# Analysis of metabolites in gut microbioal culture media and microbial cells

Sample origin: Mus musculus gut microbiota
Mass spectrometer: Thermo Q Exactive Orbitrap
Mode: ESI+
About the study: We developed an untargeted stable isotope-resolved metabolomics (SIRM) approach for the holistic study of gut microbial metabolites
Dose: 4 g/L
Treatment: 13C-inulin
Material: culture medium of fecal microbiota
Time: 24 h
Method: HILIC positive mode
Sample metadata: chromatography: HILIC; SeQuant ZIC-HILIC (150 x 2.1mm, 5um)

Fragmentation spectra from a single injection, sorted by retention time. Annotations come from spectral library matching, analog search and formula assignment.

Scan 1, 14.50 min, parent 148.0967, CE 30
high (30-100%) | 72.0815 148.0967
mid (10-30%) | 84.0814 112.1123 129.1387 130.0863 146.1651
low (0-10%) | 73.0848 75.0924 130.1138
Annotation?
Composition C6H14NO3+; not identified further.
Assigned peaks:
  72.0815 C4H10N+ loss of C2H4O3
  84.0814 C5H10N+ loss of CH2O2 + H2O
  130.0863 C6H12NO2+ loss of H2O
  148.0967 C6H14NO3+ precursor

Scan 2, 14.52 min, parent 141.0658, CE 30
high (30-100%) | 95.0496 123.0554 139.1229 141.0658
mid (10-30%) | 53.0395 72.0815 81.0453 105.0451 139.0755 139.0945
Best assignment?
Ion C6H9N2O2+, likely [M+H]+ of C6H8N2O2; structure open.
Structure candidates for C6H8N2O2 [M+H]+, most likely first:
  imidazole propionate, O=C(O)CCc1c[nH]cn1, p=19%
  something else, p=81%
Assigned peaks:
  53.0395 C4H5+ loss of C2H4N2O2
  81.0453 C4H5N2+ loss of C2H4O2
  105.0451 C6H5N2+ loss of 2 H2O
  123.0554 C6H7N2O+ loss of H2O
  141.0658 C6H9N2O2+ precursor

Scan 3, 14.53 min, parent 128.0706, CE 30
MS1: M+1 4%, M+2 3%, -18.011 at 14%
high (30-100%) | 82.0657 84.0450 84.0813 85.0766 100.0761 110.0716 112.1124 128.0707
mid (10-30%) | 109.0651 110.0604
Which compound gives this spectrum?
Composition C6H10NO2+; not identified further.
Assigned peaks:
  82.0657 C5H8N+ loss of CH2O2
  84.0450 C4H6NO+ loss of C2H4O
  84.0813 C5H10N+ loss of CO2
  100.0761 C5H10NO+ loss of CO
  110.0604 C6H8NO+ loss of H2O
  128.0707 C6H10NO2+ precursor

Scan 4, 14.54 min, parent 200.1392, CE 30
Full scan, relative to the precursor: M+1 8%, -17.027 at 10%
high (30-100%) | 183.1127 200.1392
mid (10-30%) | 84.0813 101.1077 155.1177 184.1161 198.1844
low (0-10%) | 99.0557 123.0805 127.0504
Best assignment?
Composition C9H18N3O2+; not identified further.
Assigned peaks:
  84.0813 C5H10N+
  99.0557 C4H7N2O+
  101.1077 C5H13N2+ loss of C4H5NO2
  123.0805 C8H11O+ loss of CH7N3O
  127.0504 C5H7N2O2+ loss of C4H11N
  155.1177 C8H15N2O+ loss of CH3NO
  183.1127 C9H15N2O2+ loss of NH3
  200.1392 C9H18N3O2+ precursor

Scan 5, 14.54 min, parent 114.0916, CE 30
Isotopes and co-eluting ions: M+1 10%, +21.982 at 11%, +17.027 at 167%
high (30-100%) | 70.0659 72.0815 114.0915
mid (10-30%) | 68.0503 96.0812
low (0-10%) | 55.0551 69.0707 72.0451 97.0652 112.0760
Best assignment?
Composition C6H12NO+; not identified further.
Assigned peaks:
  55.0551 C4H7+ loss of C2H5NO
  68.0503 C4H6N+ loss of C2H6O
  69.0707 C5H9+ loss of CH3NO
  70.0659 C4H8N+ loss of C2H4O
  72.0451 C3H6NO+ loss of C3H6
  72.0815 C4H10N+ loss of C2H2O
  96.0812 C6H10N+ loss of H2O
  97.0652 C6H9O+ loss of NH3
  114.0915 C6H12NO+ precursor

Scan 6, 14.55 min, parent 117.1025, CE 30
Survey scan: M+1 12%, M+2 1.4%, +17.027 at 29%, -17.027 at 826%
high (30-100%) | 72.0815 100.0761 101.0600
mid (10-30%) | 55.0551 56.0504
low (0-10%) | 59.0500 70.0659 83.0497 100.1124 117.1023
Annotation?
Composition C5H13N2O+; not identified further.
Structure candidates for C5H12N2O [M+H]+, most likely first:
  N-(4-aminobutyl)formamide, NCCCCNC=O (in silico), p=13%
  something else, p=87%
Assigned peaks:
  55.0551 C4H7+ loss of CH6N2O
  56.0504 C3H6N+ loss of C2H7NO
  70.0659 C4H8N+ loss of CH5NO
  72.0815 C4H10N+ loss of CH3NO
  100.0761 C5H10NO+ loss of NH3
  117.1023 C5H13N2O+ precursor

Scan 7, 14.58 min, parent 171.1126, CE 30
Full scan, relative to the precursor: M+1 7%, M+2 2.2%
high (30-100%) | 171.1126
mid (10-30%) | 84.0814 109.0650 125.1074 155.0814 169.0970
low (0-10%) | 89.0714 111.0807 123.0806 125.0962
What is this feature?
Composition C8H15N2O2+; not identified further.
Assigned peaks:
  84.0814 C5H10N+ loss of C3H5NO2
  89.0714 C3H9N2O+ loss of C5H6O
  109.0650 C7H9O+ loss of CH6N2O
  111.0807 C7H11O+ loss of CH4N2O
  125.1074 C7H13N2+ loss of CH2O2
  155.0814 C7H11N2O2+ loss of CH4
  171.1126 C8H15N2O2+ precursor

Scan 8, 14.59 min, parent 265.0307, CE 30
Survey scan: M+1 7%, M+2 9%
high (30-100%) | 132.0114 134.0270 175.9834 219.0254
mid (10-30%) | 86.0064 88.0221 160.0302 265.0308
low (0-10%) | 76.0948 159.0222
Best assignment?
Composition C8H13N2O4S2+; not identified further.
Assigned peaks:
  86.0064 C3H4NS+
  88.0221 C3H6NS+
  132.0114 C4H6NO2S+
  134.0270 C4H8NO2S+
  159.0222 C5H7N2O2S+
  175.9834 C5H6NO2S2+ loss of C3H7NO2
  219.0254 C7H11N2O2S2+ loss of CH2O2
  265.0308 C8H13N2O4S2+ precursor

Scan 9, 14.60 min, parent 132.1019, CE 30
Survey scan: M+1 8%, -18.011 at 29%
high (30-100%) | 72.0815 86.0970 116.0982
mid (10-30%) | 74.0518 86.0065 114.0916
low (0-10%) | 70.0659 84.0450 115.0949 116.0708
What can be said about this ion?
Ion C6H14NO2+, likely [M+H]+ of C6H13NO2; structure open.
Assigned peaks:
  70.0659 C4H8N+ loss of C2H6O2
  72.0815 C4H10N+ loss of C2H4O2
  84.0450 C4H6NO+ loss of C2H8O
  86.0970 C5H12N+ loss of CH2O2
  114.0916 C6H12NO+ loss of H2O
  116.0708 C5H10NO2+ loss of CH4

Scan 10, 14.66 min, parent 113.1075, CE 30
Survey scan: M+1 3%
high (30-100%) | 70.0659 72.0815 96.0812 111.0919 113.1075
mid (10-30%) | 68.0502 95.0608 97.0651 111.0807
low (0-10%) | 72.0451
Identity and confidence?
Composition C6H13N2+; not identified further.
Assigned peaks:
  68.0502 C4H6N+ loss of C2H7N
  70.0659 C4H8N+ loss of C2H5N
  72.0815 C4H10N+ loss of C2H3N
  96.0812 C6H10N+ loss of NH3
  113.1075 C6H13N2+ precursor

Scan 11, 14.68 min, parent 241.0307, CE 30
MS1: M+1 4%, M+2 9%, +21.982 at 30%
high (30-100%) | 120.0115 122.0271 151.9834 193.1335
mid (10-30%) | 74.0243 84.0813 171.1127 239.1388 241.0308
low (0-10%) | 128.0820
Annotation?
C6H12N2O4S2, [M+H]+: Cystine or an isomer (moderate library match). NC(CSSCC(N)C(=O)O)C(=O)O.
Assigned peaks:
  74.0243 C2H4NO2+
  120.0115 C3H6NO2S+
  122.0271 C3H8NO2S+
  151.9834 C3H6NO2S2+ loss of C3H7NO2
  241.0308 C6H13N2O4S2+ precursor

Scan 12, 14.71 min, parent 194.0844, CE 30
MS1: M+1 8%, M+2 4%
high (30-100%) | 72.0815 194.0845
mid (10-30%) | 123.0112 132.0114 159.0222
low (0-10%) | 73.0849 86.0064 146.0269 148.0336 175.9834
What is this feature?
Composition C7H16NO3S+; not identified further.
Structure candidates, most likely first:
  C=C[N+](C)(C)CCCS(=O)(=O)O as [M]+ (in silico), p=15%
  3-[2-hydroxypropyl(methyl)amino]propane-1-sulfonic acid, CC(O)CN(C)CCCS(=O)(=O)O as [M+H-H2O]+, p=8%
  C[N+](C)(CCO)CCCS(=O)(=O)[O-] as [M+H-H2O]+, p=6%
  something else, p=71%
Assigned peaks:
  72.0815 C4H10N+
  86.0064 C3H4NS+
  123.0112 C3H7O3S+ loss of C4H9N
  132.0114 C4H6NO2S+ loss of C3H10O
  146.0269 C5H8NO2S+ loss of C2H8O
  194.0845 C7H16NO3S+ precursor

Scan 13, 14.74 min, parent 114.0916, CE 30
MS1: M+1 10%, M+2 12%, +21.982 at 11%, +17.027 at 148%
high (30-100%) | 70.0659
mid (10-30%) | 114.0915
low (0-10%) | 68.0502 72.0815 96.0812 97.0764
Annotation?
Composition C6H12NO+; not identified further.
Assigned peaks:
  68.0502 C4H6N+ loss of C2H6O
  70.0659 C4H8N+ loss of C2H4O
  72.0815 C4H10N+ loss of C2H2O
  96.0812 C6H10N+ loss of H2O
  114.0915 C6H12NO+ precursor

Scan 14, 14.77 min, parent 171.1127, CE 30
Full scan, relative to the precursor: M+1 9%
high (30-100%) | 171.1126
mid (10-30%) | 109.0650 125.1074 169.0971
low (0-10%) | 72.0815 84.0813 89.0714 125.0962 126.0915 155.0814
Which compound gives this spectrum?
Ion C8H15N2O2+, likely [M+H]+ of C8H14N2O2; structure open.
Structure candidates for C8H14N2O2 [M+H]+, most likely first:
  2-methyl-5-propan-2-yl-2,5-dihydropyrazine-3,6-diol, CC1N=C(O)C(C(C)C)N=C1O, p=16%
  1,5-diazecane-2,6-dione, O=C1CCCCNC(=O)CCN1, p=3%
  something else, p=81%
Assigned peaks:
  72.0815 C4H10N+ loss of C4H5NO2
  84.0813 C5H10N+ loss of C3H5NO2
  89.0714 C3H9N2O+ loss of C5H6O
  109.0650 C7H9O+ loss of CH6N2O
  125.1074 C7H13N2+ loss of CH2O2
  126.0915 C7H12NO+ loss of CH3NO
  155.0814 C7H11N2O2+ loss of CH4
  171.1126 C8H15N2O2+ precursor

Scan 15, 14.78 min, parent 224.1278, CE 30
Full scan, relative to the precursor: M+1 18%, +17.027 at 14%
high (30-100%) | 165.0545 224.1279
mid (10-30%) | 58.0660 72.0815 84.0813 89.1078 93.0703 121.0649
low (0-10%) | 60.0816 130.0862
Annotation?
Best ion formula, uncertain: C12H18NO3+.
Assigned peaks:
  58.0660 C3H8N+
  60.0816 C3H10N+
  72.0815 C4H10N+
  84.0813 C5H10N+
  93.0703 C7H9+
  121.0649 C8H9O+
  130.0862 C6H12NO2+ loss of C6H6O
  165.0545 C9H9O3+ loss of C3H9N
  224.1279 C12H18NO3+ precursor

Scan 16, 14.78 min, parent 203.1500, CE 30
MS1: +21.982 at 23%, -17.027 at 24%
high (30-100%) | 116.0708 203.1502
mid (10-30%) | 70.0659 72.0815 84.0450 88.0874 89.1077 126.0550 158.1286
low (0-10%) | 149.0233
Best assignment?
Composition C8H19N4O2+; not identified further.
Structure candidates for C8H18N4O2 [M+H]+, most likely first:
  Symmetric dimethylarginine, CN=C(NC)NCCCC(N)C(=O)O, p=17%
  something else, p=83%
Assigned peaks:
  70.0659 C4H8N+
  72.0815 C4H10N+
  84.0450 C4H6NO+
  88.0874 C3H10N3+
  89.1077 C4H13N2+
  116.0708 C5H10NO2+ loss of C3H9N3
  158.1286 C7H16N3O+ loss of CH3NO
  203.1502 C8H19N4O2+ precursor

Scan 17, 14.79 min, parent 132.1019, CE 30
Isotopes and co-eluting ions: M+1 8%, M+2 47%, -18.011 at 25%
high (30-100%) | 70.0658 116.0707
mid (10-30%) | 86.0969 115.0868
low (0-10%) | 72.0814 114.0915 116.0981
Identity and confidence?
Ion C6H14NO2+, likely [M+H]+ of C6H13NO2; structure open.
Structure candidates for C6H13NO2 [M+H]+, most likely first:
  Leucine, CC(C)CC(N)C(=O)O, p=18%
  something else, p=82%
Assigned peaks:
  70.0658 C4H8N+ loss of C2H6O2
  72.0814 C4H10N+ loss of C2H4O2
  86.0969 C5H12N+ loss of CH2O2
  116.0707 C5H10NO2+ loss of CH4

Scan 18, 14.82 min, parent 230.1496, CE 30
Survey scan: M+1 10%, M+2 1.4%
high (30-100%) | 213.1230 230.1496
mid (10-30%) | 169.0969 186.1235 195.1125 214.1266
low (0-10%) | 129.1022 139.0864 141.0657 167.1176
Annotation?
Ion C10H20N3O3+, likely [M+H]+ of C10H19N3O3; structure open.
Structure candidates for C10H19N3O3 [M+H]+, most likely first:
  CC(O)C1NC(=O)C(CCCCN)NC1=O (in silico), p=15%
  something else, p=85%
Assigned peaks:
  129.1022 C6H13N2O+
  139.0864 C7H11N2O+ loss of C3H9NO2
  141.0657 C6H9N2O2+ loss of C4H11NO
  167.1176 C9H15N2O+ loss of CH5NO2
  169.0969 C8H13N2O2+ loss of C2H7NO
  186.1235 C8H16N3O2+ loss of C2H4O
  195.1125 C10H15N2O2+ loss of H2O + NH3
  213.1230 C10H17N2O3+ loss of NH3
  230.1496 C10H20N3O3+ precursor

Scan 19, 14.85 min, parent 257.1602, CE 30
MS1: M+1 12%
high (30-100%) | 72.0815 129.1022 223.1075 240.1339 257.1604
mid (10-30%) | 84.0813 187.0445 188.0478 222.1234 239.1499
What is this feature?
Composition C11H21N4O3+; not identified further.
Assigned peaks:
  72.0815 C4H10N+
  84.0813 C5H10N+
  129.1022 C6H13N2O+
  222.1234 C11H16N3O2+ loss of H2O + NH3
  239.1499 C11H19N4O2+ loss of H2O
  240.1339 C11H18N3O3+ loss of NH3
  257.1604 C11H21N4O3+ precursor

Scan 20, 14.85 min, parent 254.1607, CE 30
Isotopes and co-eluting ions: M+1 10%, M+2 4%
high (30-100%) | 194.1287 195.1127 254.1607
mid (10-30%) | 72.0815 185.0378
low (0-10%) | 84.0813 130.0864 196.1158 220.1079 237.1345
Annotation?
Ion C11H20N5O2+, likely [M+H]+ of C11H19N5O2; structure open.
Structure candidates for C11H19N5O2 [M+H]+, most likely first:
  Verpacamide A, NC(N)=NCCCC1NC(=O)C2CCCN2C1=O, p=13%
  something else, p=87%
Assigned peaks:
  72.0815 C4H10N+
  84.0813 C5H10N+
  130.0864 C6H12NO2+
  194.1287 C10H16N3O+ loss of CH4N2O
  195.1127 C10H15N2O2+ loss of CH5N3
  237.1345 C11H17N4O2+ loss of NH3
  254.1607 C11H20N5O2+ precursor

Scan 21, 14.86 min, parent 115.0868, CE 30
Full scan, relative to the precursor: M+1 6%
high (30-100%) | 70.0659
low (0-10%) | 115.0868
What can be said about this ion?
Ion C5H11N2O+, likely [M+H]+ of C5H10N2O; structure open.
Structure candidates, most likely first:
  3-aminopiperidin-2-one, NC1CCCNC1=O as [M+H]+, p=12%
  Ornithine, NCCCC(N)C(=O)O as [M+H-H2O]+, p=12%
  prolinamide, NC(=O)C1CCCN1 as [M+H]+, p=11%
  something else, p=65%
Assigned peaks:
  70.0659 C4H8N+ loss of CH3NO
  115.0868 C5H11N2O+ precursor

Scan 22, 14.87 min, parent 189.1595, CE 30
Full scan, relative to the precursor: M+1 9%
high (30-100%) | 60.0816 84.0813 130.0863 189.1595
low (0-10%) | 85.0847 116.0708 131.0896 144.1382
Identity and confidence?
[M+H]+, C9H20N2O2, C[N+](C)(C)CCCCC(N)C(=O)[O-], Nepsilon,nepsilon,nepsilon-trimethyllysine [level 2].
Assigned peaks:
  60.0816 C3H10N+ protonated trimethylamine
  84.0813 C5H10N+
  130.0863 C6H12NO2+ loss of C3H9N
  144.1382 C8H18NO+ loss of CH3NO
  189.1595 C9H21N2O2+ precursor

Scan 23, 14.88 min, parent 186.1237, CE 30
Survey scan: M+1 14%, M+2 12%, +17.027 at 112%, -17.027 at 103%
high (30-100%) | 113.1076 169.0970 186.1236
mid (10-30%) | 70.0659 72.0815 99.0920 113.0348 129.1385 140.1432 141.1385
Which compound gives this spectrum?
Composition C8H16N3O2+; not identified further.
Assigned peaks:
  70.0659 C4H8N+
  72.0815 C4H10N+
  99.0920 C5H11N2+ loss of C3H5NO2
  113.0348 C4H5N2O2+ loss of C4H11N
  113.1076 C6H13N2+ loss of C2H3NO2
  169.0970 C8H13N2O2+ loss of NH3
  186.1236 C8H16N3O2+ precursor

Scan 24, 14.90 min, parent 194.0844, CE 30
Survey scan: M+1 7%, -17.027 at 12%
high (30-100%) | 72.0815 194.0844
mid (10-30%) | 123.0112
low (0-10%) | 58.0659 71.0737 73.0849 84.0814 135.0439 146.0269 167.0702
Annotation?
Composition C7H16NO3S+; not identified further.
Structure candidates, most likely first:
  C=C[N+](C)(C)CCCS(=O)(=O)O as [M]+ (in silico), p=15%
  3-[2-hydroxypropyl(methyl)amino]propane-1-sulfonic acid, CC(O)CN(C)CCCS(=O)(=O)O as [M+H-H2O]+, p=8%
  C[N+](C)(CCO)CCCS(=O)(=O)[O-] as [M+H-H2O]+, p=6%
  something else, p=71%
Assigned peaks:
  58.0659 C3H8N+
  72.0815 C4H10N+
  84.0814 C5H10N+
  123.0112 C3H7O3S+ loss of C4H9N
  146.0269 C5H8NO2S+ loss of C2H8O
  194.0844 C7H16NO3S+ precursor

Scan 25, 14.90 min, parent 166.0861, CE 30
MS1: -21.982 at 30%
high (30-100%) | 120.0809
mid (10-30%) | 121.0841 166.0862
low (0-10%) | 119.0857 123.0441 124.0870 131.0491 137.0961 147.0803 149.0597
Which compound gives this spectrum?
Phenylalanine, NC(Cc1ccccc1)C(=O)O; C9H11NO2, [M+H]+. No standard was run.
Structure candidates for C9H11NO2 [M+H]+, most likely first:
  Phenylalanine, NC(Cc1ccccc1)C(=O)O, p=90%
  something else, p=10%
Assigned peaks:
  120.0809 C8H10N+ phenylalanine immonium
  149.0597 C9H9O2+ loss of NH3
  166.0862 C9H12NO2+ precursor

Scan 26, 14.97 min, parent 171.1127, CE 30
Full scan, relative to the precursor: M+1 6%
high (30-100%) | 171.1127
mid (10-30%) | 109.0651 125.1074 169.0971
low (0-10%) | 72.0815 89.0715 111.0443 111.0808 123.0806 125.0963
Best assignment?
Composition C8H15N2O2+; not identified further.
Assigned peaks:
  72.0815 C4H10N+ loss of C4H5NO2
  89.0715 C3H9N2O+ loss of C5H6O
  109.0651 C7H9O+ loss of CH6N2O
  111.0443 C6H7O2+ loss of C2H8N2
  111.0808 C7H11O+ loss of CH4N2O
  125.1074 C7H13N2+ loss of CH2O2
  171.1127 C8H15N2O2+ precursor

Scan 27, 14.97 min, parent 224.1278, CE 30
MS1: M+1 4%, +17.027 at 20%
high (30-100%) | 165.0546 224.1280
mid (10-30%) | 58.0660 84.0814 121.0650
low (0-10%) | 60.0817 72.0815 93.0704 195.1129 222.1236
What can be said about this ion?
Composition C12H18NO3+; not identified further.
Assigned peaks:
  58.0660 C3H8N+
  60.0817 C3H10N+
  72.0815 C4H10N+
  84.0814 C5H10N+
  93.0704 C7H9+
  121.0650 C8H9O+
  165.0546 C9H9O3+ loss of C3H9N
  224.1280 C12H18NO3+ precursor

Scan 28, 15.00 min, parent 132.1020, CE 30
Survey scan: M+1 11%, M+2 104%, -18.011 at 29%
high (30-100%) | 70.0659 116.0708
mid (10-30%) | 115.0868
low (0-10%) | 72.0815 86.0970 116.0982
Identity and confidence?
Ion C6H14NO2+, likely [M+H]+ of C6H13NO2; structure open.
Structure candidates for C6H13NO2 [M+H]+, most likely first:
  Leucine, CC(C)CC(N)C(=O)O, p=19%
  something else, p=81%
Assigned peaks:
  70.0659 C4H8N+ loss of C2H6O2
  86.0970 C5H12N+ loss of CH2O2
  116.0708 C5H10NO2+ loss of CH4

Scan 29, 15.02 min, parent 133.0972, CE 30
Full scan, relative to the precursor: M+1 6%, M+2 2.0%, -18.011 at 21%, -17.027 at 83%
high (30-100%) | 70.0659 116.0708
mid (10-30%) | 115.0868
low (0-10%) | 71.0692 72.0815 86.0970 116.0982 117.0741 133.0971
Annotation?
Composition C5H13N2O2+; not identified further.
Assigned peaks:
  70.0659 C4H8N+ loss of CH5NO2
  115.0868 C5H11N2O+ loss of H2O
  116.0708 C5H10NO2+ loss of NH3
  133.0971 C5H13N2O2+ precursor

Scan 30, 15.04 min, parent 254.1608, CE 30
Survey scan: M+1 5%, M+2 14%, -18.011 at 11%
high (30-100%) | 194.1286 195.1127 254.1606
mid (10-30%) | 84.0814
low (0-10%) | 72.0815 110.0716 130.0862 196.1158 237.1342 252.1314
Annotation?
Ion C11H20N5O2+, likely [M+H]+ of C11H19N5O2; structure open.
Structure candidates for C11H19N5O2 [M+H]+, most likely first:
  Verpacamide A, NC(N)=NCCCC1NC(=O)C2CCCN2C1=O, p=13%
  something else, p=87%
Assigned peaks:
  72.0815 C4H10N+
  84.0814 C5H10N+
  110.0716 C5H8N3+
  130.0862 C6H12NO2+
  194.1286 C10H16N3O+ loss of CH4N2O
  195.1127 C10H15N2O2+ loss of CH5N3
  237.1342 C11H17N4O2+ loss of NH3
  254.1606 C11H20N5O2+ precursor

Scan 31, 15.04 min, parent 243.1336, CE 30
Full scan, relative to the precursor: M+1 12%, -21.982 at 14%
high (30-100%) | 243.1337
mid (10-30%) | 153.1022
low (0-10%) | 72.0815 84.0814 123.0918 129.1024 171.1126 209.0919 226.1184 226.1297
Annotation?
Composition C11H19N2O4+; not identified further.
Assigned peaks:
  72.0815 C4H10N+
  84.0814 C5H10N+
  123.0918 C7H11N2+
  129.1024 C6H13N2O+
  153.1022 C8H13N2O+ loss of C3H6O3
  171.1126 C8H15N2O2+ loss of C3H4O2
  209.0919 C10H13N2O3+ loss of CH6O
  243.1337 C11H19N2O4+ precursor

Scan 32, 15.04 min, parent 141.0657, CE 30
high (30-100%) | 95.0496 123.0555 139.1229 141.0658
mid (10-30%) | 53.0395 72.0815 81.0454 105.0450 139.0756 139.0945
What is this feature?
Ion C6H9N2O2+, likely [M+H]+ of C6H8N2O2; structure open.
Structure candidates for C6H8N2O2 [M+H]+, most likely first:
  imidazole propionate, O=C(O)CCc1c[nH]cn1, p=19%
  something else, p=81%
Assigned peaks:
  53.0395 C4H5+ loss of C2H4N2O2
  81.0454 C4H5N2+ loss of C2H4O2
  105.0450 C6H5N2+ loss of 2 H2O
  123.0555 C6H7N2O+ loss of H2O
  141.0658 C6H9N2O2+ precursor

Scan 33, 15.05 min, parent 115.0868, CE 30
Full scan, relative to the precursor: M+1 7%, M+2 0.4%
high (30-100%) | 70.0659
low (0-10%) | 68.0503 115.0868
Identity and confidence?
Composition C5H11N2O+; not identified further.
Structure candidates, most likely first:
  3-aminopiperidin-2-one, NC1CCCNC1=O as [M+H]+, p=25%
  Ornithine, NCCCC(N)C(=O)O as [M+H-H2O]+, p=25%
  prolinamide, NC(=O)C1CCCN1 as [M+H]+, p=7%
  something else, p=43%
Assigned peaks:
  70.0659 C4H8N+ loss of CH3NO
  115.0868 C5H11N2O+ precursor

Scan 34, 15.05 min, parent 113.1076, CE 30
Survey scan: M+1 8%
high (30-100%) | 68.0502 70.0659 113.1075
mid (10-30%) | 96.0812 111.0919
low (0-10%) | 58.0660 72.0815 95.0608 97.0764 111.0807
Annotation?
Composition C6H13N2+; not identified further.
Assigned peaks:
  58.0660 C3H8N+ loss of C3H5N
  68.0502 C4H6N+ loss of C2H7N
  70.0659 C4H8N+ loss of C2H5N
  72.0815 C4H10N+ loss of C2H3N
  96.0812 C6H10N+ loss of NH3
  97.0764 C5H9N2+ loss of CH4
  113.1075 C6H13N2+ precursor

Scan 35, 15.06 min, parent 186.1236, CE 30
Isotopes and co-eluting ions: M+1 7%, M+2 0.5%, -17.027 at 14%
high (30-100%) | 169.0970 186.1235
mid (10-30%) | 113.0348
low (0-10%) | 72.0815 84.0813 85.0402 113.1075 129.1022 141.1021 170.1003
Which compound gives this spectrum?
Composition C8H16N3O2+; not identified further.
Assigned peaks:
  85.0402 C3H5N2O+
  113.0348 C4H5N2O2+ loss of C4H11N
  141.1021 C7H13N2O+ loss of CH3NO
  169.0970 C8H13N2O2+ loss of NH3
  186.1235 C8H16N3O2+ precursor

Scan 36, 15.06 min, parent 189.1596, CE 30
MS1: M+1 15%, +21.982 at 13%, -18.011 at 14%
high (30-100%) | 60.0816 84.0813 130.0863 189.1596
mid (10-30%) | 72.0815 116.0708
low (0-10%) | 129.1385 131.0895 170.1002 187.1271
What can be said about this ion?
Composition C9H21N2O2+; not identified further.
Structure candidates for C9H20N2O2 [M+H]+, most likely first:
  Nepsilon,nepsilon,nepsilon-trimethyllysine, C[N+](C)(C)CCCCC(N)C(=O)[O-], p=30%
  something else, p=70%
Assigned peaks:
  60.0816 C3H10N+
  72.0815 C4H10N+
  84.0813 C5H10N+
  116.0708 C5H10NO2+ loss of C4H11N
  129.1385 C7H17N2+ loss of C2H4O2
  130.0863 C6H12NO2+ loss of C3H9N
  189.1596 C9H21N2O2+ precursor

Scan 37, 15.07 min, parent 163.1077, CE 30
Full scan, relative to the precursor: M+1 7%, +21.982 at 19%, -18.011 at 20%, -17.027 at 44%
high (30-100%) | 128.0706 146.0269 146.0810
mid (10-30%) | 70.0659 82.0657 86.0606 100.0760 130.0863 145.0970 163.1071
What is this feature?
Composition C6H15N2O3+; not identified further.
Assigned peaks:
  70.0659 C4H8N+ loss of C2H7NO3
  82.0657 C5H8N+ loss of CH7NO3
  86.0606 C4H8NO+ loss of C2H7NO2
  100.0760 C5H10NO+ loss of CH5NO2
  128.0706 C6H10NO2+ loss of H2O + NH3
  145.0970 C6H13N2O2+ loss of H2O
  146.0810 C6H12NO3+ loss of NH3
  163.1071 C6H15N2O3+ precursor

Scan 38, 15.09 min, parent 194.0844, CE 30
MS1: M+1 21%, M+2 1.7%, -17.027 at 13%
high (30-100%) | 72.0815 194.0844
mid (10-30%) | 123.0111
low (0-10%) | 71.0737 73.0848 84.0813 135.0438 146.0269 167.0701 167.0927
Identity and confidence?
Composition C7H16NO3S+; not identified further.
Structure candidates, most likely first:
  C=C[N+](C)(C)CCCS(=O)(=O)O as [M]+ (in silico), p=15%
  3-[2-hydroxypropyl(methyl)amino]propane-1-sulfonic acid, CC(O)CN(C)CCCS(=O)(=O)O as [M+H-H2O]+, p=8%
  C[N+](C)(CCO)CCCS(=O)(=O)[O-] as [M+H-H2O]+, p=6%
  something else, p=71%
Assigned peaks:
  72.0815 C4H10N+
  84.0813 C5H10N+
  123.0111 C3H7O3S+ loss of C4H9N
  146.0269 C5H8NO2S+ loss of C2H8O
  194.0844 C7H16NO3S+ precursor
